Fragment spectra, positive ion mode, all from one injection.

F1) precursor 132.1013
(86.0959,76) [C5H12N+ (CH2O2 lost)] | (87.0982,3) | (90.0548,6) [C3H8NO2+ (C3H6 lost)] | (132.1015,100) [precursor]
Assignment: Ion C6H14NO2+, likely [M+H]+ of C6H13NO2; structure open. Class: Carboxylic acids and derivatives. Estimated probability 0.99. RT 24 s.
Ranked candidates for C6H13NO2 [M+H]+: 2-(propylamino)propanoic acid, CCCNC(C)C(=O)O 6%; Leucine, CC(C)CC(N)C(=O)O 6%; something else 88%

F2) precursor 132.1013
(86.0956,92) [C5H12N+ (CH2O2 lost)] | (87.0999,3) | (132.1009,100) [precursor]
Assignment: Ion C6H14NO2+, likely [M+H]+ of C6H13NO2; structure open. Class: Carboxylic acids and derivatives. Estimated probability 0.99. RT 25 s.
Ranked candidates for C6H13NO2 [M+H]+: 2-(propylamino)propanoic acid, CCCNC(C)C(=O)O 6%; Leucine, CC(C)CC(N)C(=O)O 6%; something else 88%

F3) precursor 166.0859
(84.9572,17) | (102.9709,7) | (107.0487,8) [C7H7O+ (C2H5NO lost)] | (120.0802,100) [C8H10N+ (CH2O2 lost)] | (121.0841,13) | (143.9985,10) | (149.0129,11) | (149.0604,13) [C9H9O2+ (NH3 lost)] | (162.0072,29) | (166.0846,100) [precursor]
Assignment: Ion C9H12NO2+, likely [M+H]+ of C9H11NO2; structure open. Estimated probability 0.95. RT 60 s.
Ranked candidates: Cinnamic acid, O=C(O)C=Cc1ccccc1 as [M+NH4]+ 18%; Phenylalanine, NC(Cc1ccccc1)C(=O)O as [M+H]+ 5%; something else 77%

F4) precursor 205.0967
(118.0649,7) [C8H8N+ (C3H5NO2 lost)] | (132.0801,2) [C9H10N+ (C2H3NO2 lost)] | (143.0752,2) | (144.0794,6) [C10H10N+ (CH3NO2 lost)] | (146.0596,24) [C9H8NO+ (C2H5NO lost)] | (159.0913,5) [C10H11N2+ (CH2O2 lost)] | (170.0599,4) [C11H8NO+ (H2O + NH3 lost)] | (188.0699,100) [C11H10NO2+ (NH3 lost)] | (189.0730,8) | (205.0960,32) [precursor]
Assignment: Putatively Tryptophan (C11H12N2O2, [M+H]+): NC(Cc1c[nH]c2ccccc12)C(=O)O Alternative with the same formula: O=C(O)CNCc1c[nH]c2ccccc12. Class: Indoles and derivatives. RT 106 s.

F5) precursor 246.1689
(85.0279,35) [C4H5O2+] | (105.0322,14) [C7H5O+] | (114.0908,7) [C6H12NO+] | (130.9978,6) | (149.0108,6) | (170.9595,5) | (187.0951,17) [C9H15O4+ (C3H9N lost)] | (227.1441,5) | (236.0336,6) | (246.1705,100) [precursor]
Assignment: Composition C12H24NO4+; not identified further. Estimated probability 0.93. RT 118 s.

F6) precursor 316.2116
(116.0707,3) [C5H10NO2+] | (140.0679,1) | (144.0648,51) [C6H10NO3+] | (145.0690,3) | (158.0809,8) [C7H12NO3+] | (186.0760,1) | (204.0865,18) [C8H14NO5+] | (205.0873,1) | (270.2047,4) [C15H28NO3+ (CH2O2 lost)] | (316.2117,100) [precursor]
Assignment: Ion C16H30NO5+, likely [M+H]+ of C16H29NO5; structure open. Class: Carboxylic acids and derivatives. Estimated probability 0.99. RT 159 s.

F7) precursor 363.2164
(97.0653,8) [C6H9O+] | (143.0846,7) [C11H11+] | (151.0739,11) [C9H11O2+] | (159.1167,7) [C12H15+] | (161.0940,7) | (281.1883,13) [C20H25O+ (CH6O4 lost)] | (299.1970,7) | (345.2068,11) [C21H29O4+ (H2O lost)] | (346.2092,6) | (363.2165,100) [precursor]
Assignment: Ion C21H31O5+, likely [M+H]+ of C21H30O5; structure open. Class: Steroids and steroid derivatives. Estimated probability 0.91. RT 161 s.
Ranked candidates for C21H30O5 [M+H]+: CC12CCC(=O)C=C1CCC1C2C(O)CC2(C=O)C(C(O)CO)CCC12 7%; Hydrocortisone, CC12CCC(=O)C=C1CCC1C2C(O)CC2(C)C1CCC2(O)C(=O)CO 6%; CC12CCC(=O)C=C1CCC1C2C(O)CC2(C)C(C(O)C(=O)O)CCC12 5%; CC1=C2CC(=O)CCC2(C)C2C(O)CC3(C)C(CCC3(O)C(=O)O)C2C1 4%; something else 78%

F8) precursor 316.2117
(116.0688,4) | (140.0704,3) [C7H10NO2+] | (144.0645,45) [C6H10NO3+] | (145.0690,3) | (158.0816,11) [C7H12NO3+] | (186.0773,2) | (204.0857,22) [C8H14NO5+] | (205.0870,3) | (270.2042,2) [C15H28NO3+ (CH2O2 lost)] | (316.2114,100) [precursor]
Assignment: Ion C16H30NO5+, likely [M+H]+ of C16H29NO5; structure open. Class: Carboxylic acids and derivatives. Estimated probability 0.98. RT 162 s.

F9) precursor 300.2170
(100.0745,4) [C5H10NO+] | (128.0702,69) [C6H10NO2+] | (129.0739,5) | (142.0856,29) [C7H12NO2+] | (143.0905,3) | (188.0914,31) [C8H14NO4+] | (189.0957,3) | (254.2115,14) [C15H28NO2+ (CH2O2 lost)] | (255.2170,2) | (300.2164,100) [precursor]
Assignment: Ion C16H30NO4+, likely [M+H]+ of C16H29NO4; structure open. Class: Carboxylic acids and derivatives. Estimated probability 0.99. RT 164 s.
Ranked candidates for C16H29NO4 [M+H]+: 4-(2-ethylhexoxy)-4-oxo-2-pyrrolidin-1-ylbutanoic acid, CCCCC(CC)COC(=O)CC(C(=O)O)N1CCCC1 22%; CCCCC(CC)COC(=O)CCN1CCCC1C(=O)O (in silico) 8%; something else 70%

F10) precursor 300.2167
(100.0752,2) [C5H10NO+] | (128.0701,36) [C6H10NO2+] | (129.0734,2) | (142.0862,11) [C7H12NO2+] | (143.0895,1) | (188.0914,21) [C8H14NO4+] | (189.0937,2) | (254.2111,5) [C15H28NO2+ (CH2O2 lost)] | (255.2150,1) | (300.2166,100) [precursor]
Assignment: Ion C16H30NO4+, likely [M+H]+ of C16H29NO4; structure open. Class: Carboxylic acids and derivatives. Estimated probability 0.99. RT 166 s.
Ranked candidates for C16H29NO4 [M+H]+: 4-(2-ethylhexoxy)-4-oxo-2-pyrrolidin-1-ylbutanoic acid, CCCCC(CC)COC(=O)CC(C(=O)O)N1CCCC1 22%; CCCCC(CC)COC(=O)CCN1CCCC1C(=O)O (in silico) 8%; something else 70%

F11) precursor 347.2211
(121.0641,18) [C8H9O+] | (123.0769,5) | (145.1014,5) [C11H13+] | (147.0790,5) [C10H11O+] | (147.1157,6) [C11H15+] | (157.0990,6) | (311.2016,15) [C21H27O2+ (2 H2O lost)] | (329.2113,15) [C21H29O3+ (H2O lost)] | (330.2124,7) | (347.2213,100) [precursor]
Assignment: Composition C21H31O4+; not identified further. Class: Steroids and steroid derivatives. Estimated probability 1.00. RT 170 s.
Ranked candidates for C21H30O4 [M+H]+: 21-Deoxycortisol, CC(=O)C1(O)CCC2C3CCC4=CC(=O)CCC4(C)C3C(O)CC21C 11%; 11alpha,15alpha-Dihydroxypregn-4-ene-3,20-dione, CC(=O)C1CC(O)C2C3CCC4=CC(=O)CCC4(C)C3C(O)CC12C 4%; something else 85%

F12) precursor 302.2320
(126.0904,3) [C7H12NO+] | (128.0698,10) [C6H10NO2+] | (130.0867,17) [C6H12NO2+] | (142.0923,4) | (144.1013,26) [C7H14NO2+] | (190.1088,19) | (256.2270,11) [C15H30NO2+ (CH2O2 lost)] | (257.2327,3) | (300.2170,19) | (302.2307,100) [precursor]
Assignment: Composition C16H32NO4+; not identified further. Class: Carboxylic acids and derivatives. Estimated probability 0.97. RT 171 s.

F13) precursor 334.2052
(88.0384,4) [C3H6NO2+] | (128.0714,8) | (133.0323,11) [C5H9O2S+] | (162.0567,21) [C6H12NO2S+] | (176.0740,24) [C7H14NO2S+] | (222.0774,28) [C8H16NO4S+] | (223.0847,4) | (288.1687,3) | (288.1969,4) [C15H30NO2S+ (CH2O2 lost)] | (334.2062,100) [precursor]
Assignment: Ion C16H32NO4S+, likely [M+H]+ of C16H31NO4S; structure open. Class: Carboxylic acids and derivatives. Estimated probability 0.94. RT 173 s.

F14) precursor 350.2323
(130.0638,11) [C9H8N+] | (132.0816,29) | (150.0893,4) | (178.0853,13) [C10H12NO2+] | (192.1010,49) [C11H14NO2+] | (238.1059,27) [C12H16NO4+] | (239.1105,4) | (304.2257,9) [C19H30NO2+ (CH2O2 lost)] | (310.0824,3) | (350.2317,100) [precursor]
Assignment: Ion C20H32NO4+, likely [M+H]+ of C20H31NO4; structure open. Class: Carboxylic acids and derivatives. Estimated probability 0.93. RT 182 s.
Ranked candidates for C20H31NO4 [M+H]+: CCCCC(CC)COC(=O)CCNC(Cc1ccccc1)C(=O)O (in silico) 16%; something else 84%

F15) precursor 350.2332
(130.0665,10) | (132.0807,59) [C9H10N+] | (133.0843,14) | (178.0844,30) [C10H12NO2+] | (192.1002,100) [C11H14NO2+] | (238.1058,41) [C12H16NO4+] | (304.2261,18) [C19H30NO2+ (CH2O2 lost)] | (339.2057,7) | (344.4012,9) | (350.2309,88) [precursor]
Assignment: Ion C20H32NO4+, likely [M+H]+ of C20H31NO4; structure open. Class: Carboxylic acids and derivatives. Estimated probability 0.95. RT 186 s.
Ranked candidates for C20H31NO4 [M+H]+: CCCCC(CC)COC(=O)CCNC(Cc1ccccc1)C(=O)O (in silico) 16%; something else 84%

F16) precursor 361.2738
(93.0687,13) [C7H9+] | (147.1170,14) [C11H15+] | (163.1354,14) | (215.1808,17) | (307.2423,14) [C23H31+ (3 H2O lost)] | (313.1084,14) | (325.2555,17) | (343.2626,100) [C23H35O2+ (H2O lost)] | (344.2659,37) | (361.2721,29) [precursor]
Assignment: Composition C23H37O3+; not identified further. Estimated probability 1.00. RT 207 s.

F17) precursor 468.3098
(104.1070,26) [C5H14NO+] | (184.0726,74) [C5H15NO4P+] | (214.1459,9) | (239.2254,8) | (244.9755,11) | (285.2448,10) [C20H31N+•] | (359.4261,8) | (367.1830,9) | (398.4122,10) | (468.3093,100) [precursor]
Assignment: Fragments are those of a lysophosphatidylcholine. Mass fits LPC 14:0, C22H46NO7P, as [M+H]+. The spectrum gives chain length, not branching or attachment site. RT 221 s.

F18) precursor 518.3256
(104.1068,10) [C5H14NO+] | (124.9655,6) | (168.0632,5) | (180.8767,6) | (184.0724,100) [C5H15NO4P+] | (185.0682,6) | (215.0675,5) [C6H16O6P+] | (354.0608,5) | (418.2652,5) | (518.3204,73) [precursor]
Assignment: lysophosphatidylcholine; LPC 18:3; C26H48NO7P; [M+H]+. RT 226 s.

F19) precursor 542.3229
(104.1064,32) [C5H14NO+] | (125.0000,12) [C2H6O4P+] | (184.0728,66) [C5H15NO4P+] | (395.4857,4) | (498.4942,5) | (510.0010,5) | (519.0059,5) | (524.3076,4) [C28H47NO6P+ (H2O lost)] | (540.3027,7) | (542.3249,100) [precursor]
Assignment: Level 3: LPC 20:5 | C28H48NO7P | [M+H]+. The chain is known only by its carbons and double bonds. RT 228 s.

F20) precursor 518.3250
(104.1064,13) [C5H14NO+] | (124.9976,10) | (184.0742,47) [C12H10NO+] | (214.8842,4) | (214.9029,6) | (240.0999,4) | (298.9353,5) | (323.0731,4) | (416.9103,5) | (518.3246,100)
Assignment: Lipid: LPC 18:3 (C26H48NO7P, [M+H]+). Double-bond position and branching are not determined. RT 228 s.

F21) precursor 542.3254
(104.1058,9) [C5H14NO+] | (124.9993,4) [C2H6O4P+] | (184.0730,42) [C5H15NO4P+] | (395.4803,5) | (498.4936,13) | (498.9959,3) | (507.4982,9) | (509.9984,8) | (524.3187,5) | (542.3218,100) [precursor]
Assignment: lysophosphatidylcholine; LPC 20:5; C28H48NO7P; [M+H]+. Double-bond position and branching are not determined. RT 230 s.

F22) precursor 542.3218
(104.1078,14) [C5H14NO+] | (121.0996,7) [C9H13+] | (184.0726,51) [C5H15NO4P+] | (185.0816,8) | (437.4472,8) | (498.4933,10) | (507.5091,12) | (519.0148,10) | (540.3088,17) | (542.3257,100) [precursor]
Assignment: Level 3: LPC 20:5 | C28H48NO7P | [M+H]+. The chain is known only by its carbons and double bonds. RT 231 s.

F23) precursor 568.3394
(104.1063,5) [C5H14NO+] | (124.9983,4) | (184.0726,100) [C5H15NO4P+] | (185.0754,6) | (507.2428,3) | (566.3182,6) | (568.3393,77) [precursor]
Assignment: [M+H]+ of LPC 22:6, C30H50NO7P (rule-based lipid annotation). The chain is known only by its carbons and double bonds. RT 244 s.

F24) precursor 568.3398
(125.0003,5) [C2H6O4P+] | (184.0728,100) [C5H15NO4P+] | (185.0761,5) | (566.3177,7) | (568.3389,73) [precursor]
Assignment: Composition C30H51NO7P+; not identified further. Class: Glycerophospholipids. Estimated probability 0.99. RT 245 s.

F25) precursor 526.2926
(105.0696,4) [C8H9+] | (173.0179,4) | (175.1106,4) [C12H15O+] | (311.2431,4) | (385.2737,23) [C25H37O3+] | (386.2822,7) [C21H41NO3P+] | (508.2827,20) [C27H43NO6P+ (H2O lost)] | (509.2881,4) | (524.2769,12) | (526.2911,100) [precursor]
Assignment: lysophosphatidylethanolamine; LPE 22:6; C27H44NO7P; [M+H]+. RT 247 s.

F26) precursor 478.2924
(104.1058,13) [C5H14NO+] | (161.1409,13) | (184.0703,19) | (263.2362,16) [C18H31O+] | (306.2769,13) [C20H36NO+] | (321.9389,12) | (337.2742,98) [C21H37O3+] | (378.2340,12) | (460.2782,13) [C23H43NO6P+ (H2O lost)] | (478.2913,100) [precursor]
Assignment: Composition C23H45NO7P+; not identified further. Class: Glycerophospholipids. Estimated probability 0.99. RT 247 s.

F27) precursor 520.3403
(86.0958,1) | (104.1063,13) [C5H14NO+] | (124.9996,3) [C2H6O4P+] | (184.0730,47) [C5H15NO4P+] | (185.0769,3) | (258.1107,1) | (337.2738,2) | (502.3282,3) [C26H49NO6P+ (H2O lost)] | (520.3407,100) [precursor]
Assignment: [M+H]+ of LPC 18:2, C26H50NO7P (rule-based lipid annotation). RT 249 s.

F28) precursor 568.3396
(86.0963,3) | (104.1067,27) [C5H14NO+] | (124.9994,7) [C2H6O4P+] | (184.0732,86) [C5H15NO4P+] | (185.0766,4) | (385.2731,2) | (507.2509,4) | (550.3333,5) | (566.3238,9) | (568.3405,100) [precursor]
Assignment: Lipid: LPC 22:6 (C30H50NO7P, [M+H]+). The chain is known only by its carbons and double bonds. RT 251 s.

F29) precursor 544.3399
(86.0959,2) | (104.1061,20) [C5H14NO+] | (124.9989,6) [C2H6O4P+] | (184.0730,73) [C5H15NO4P+] | (185.0757,4) | (483.2489,6) | (484.2522,2) | (526.3322,3) | (542.3212,19) | (544.3389,100) [precursor]
Assignment: lysophosphatidylcholine; LPC 20:4; C28H50NO7P; [M+H]+. The chain is known only by its carbons and double bonds. RT 252 s.

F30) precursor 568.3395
(104.1068,28) [C5H14NO+] | (124.9971,5) | (184.0733,93) [C5H15NO4P+] | (185.0748,5) | (258.1099,2) | (507.2455,6) | (508.2528,2) | (550.3311,5) [C30H49NO6P+ (H2O lost)] | (566.3235,9) | (568.3405,100) [precursor]
Assignment: [M+H]+ of LPC 22:6, C30H50NO7P (rule-based lipid annotation). Double-bond position and branching are not determined. RT 253 s.

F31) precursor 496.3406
(125.0007,5) | (184.0730,100) [C5H15NO4P+] | (185.0751,8) | (496.3399,45) [precursor]
Assignment: Composition C24H51NO7P+; not identified further. Class: Glycerophospholipids. Estimated probability 0.99. RT 261 s.

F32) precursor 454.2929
(282.2794,10) [C18H36NO+] | (283.2651,6) | (299.1098,6) | (305.9332,5) | (313.2737,94) [C19H37O3+] | (314.2764,10) | (370.1556,5) | (393.2453,5) | (436.2876,21) | (454.2935,100) [precursor]
Assignment: Fragments are those of a lysophosphatidylethanolamine. Mass fits LPE 16:0, C21H44NO7P, as [M+H]+. The spectrum gives chain length, not branching or attachment site. RT 262 s.

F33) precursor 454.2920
(124.0138,6) | (142.0209,3) | (282.2834,11) | (283.2929,4) | (313.2744,100) [C19H37O3+] | (314.2766,12) | (393.2400,7) [C19H38O6P+ (C2H7NO lost)] | (436.2809,31) [C21H43NO6P+ (H2O lost)] | (437.2763,8) | (454.2922,75) [precursor]
Assignment: lysophosphatidylethanolamine; LPE 16:0; C21H44NO7P; [M+H]+. Branching and the place of the chain on the backbone are not determined. RT 263 s.

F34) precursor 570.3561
(86.0966,7) [C5H12N+] | (104.1081,19) | (179.9747,4) | (184.0721,100) [C5H15NO4P+] | (185.0747,7) | (385.2623,5) | (477.2168,5) | (526.5101,9) | (568.3447,27) | (570.3522,97) [precursor]
Assignment: Fragments are those of a lysophosphatidylcholine. Mass fits LPC 22:5, C30H52NO7P, as [M+H]+. The chain is known only by its carbons and double bonds. RT 263 s.

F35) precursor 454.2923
(174.9964,6) | (216.0678,9) | (282.2783,8) [C18H36NO+] | (313.2726,100) [C19H37O3+] | (314.2780,16) | (339.0309,8) | (366.1137,7) | (436.2810,12) [C21H43NO6P+ (H2O lost)] | (452.7437,7) | (454.2943,61) [precursor]
Assignment: Level 3: LPE 16:0 | C21H44NO7P | [M+H]+. RT 264 s.

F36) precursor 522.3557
(104.1063,13) [C5H14NO+] | (124.9997,3) [C2H6O4P+] | (184.0731,64) [C5H15NO4P+] | (185.0747,5) | (258.1090,3) [C8H21NO6P+] | (460.2474,3) | (507.4958,5) | (519.3229,7) | (520.3337,5) | (522.3552,100) [precursor]
Assignment: lysophosphatidylcholine; LPC 18:1; C26H52NO7P; [M+H]+. RT 279 s.

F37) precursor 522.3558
(86.0954,2) | (104.1070,22) [C5H14NO+] | (124.9998,5) [C2H6O4P+] | (184.0731,71) [C5H15NO4P+] | (185.0773,4) | (259.1038,2) | (339.2919,3) | (504.3404,5) [C26H51NO6P+ (H2O lost)] | (505.3459,3) | (522.3570,100) [precursor]
Assignment: LPC 18:1, C26H52NO7P, [M+H]+; lysophosphatidylcholine by its class-specific fragments. The chain is known only by its carbons and double bonds. RT 284 s.

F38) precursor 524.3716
(86.0935,3) | (124.9987,5) [C2H6O4P+] | (184.0732,100) [C5H15NO4P+] | (185.0770,3) | (524.3694,59) [precursor]
Assignment: Composition C26H55NO7P+; not identified further. Class: Glycerophospholipids. Estimated probability 1.00. RT 312 s.

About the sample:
Source: Mus musculus
MS platform: maXis
Health: autism spectrum disorder model
Dataset: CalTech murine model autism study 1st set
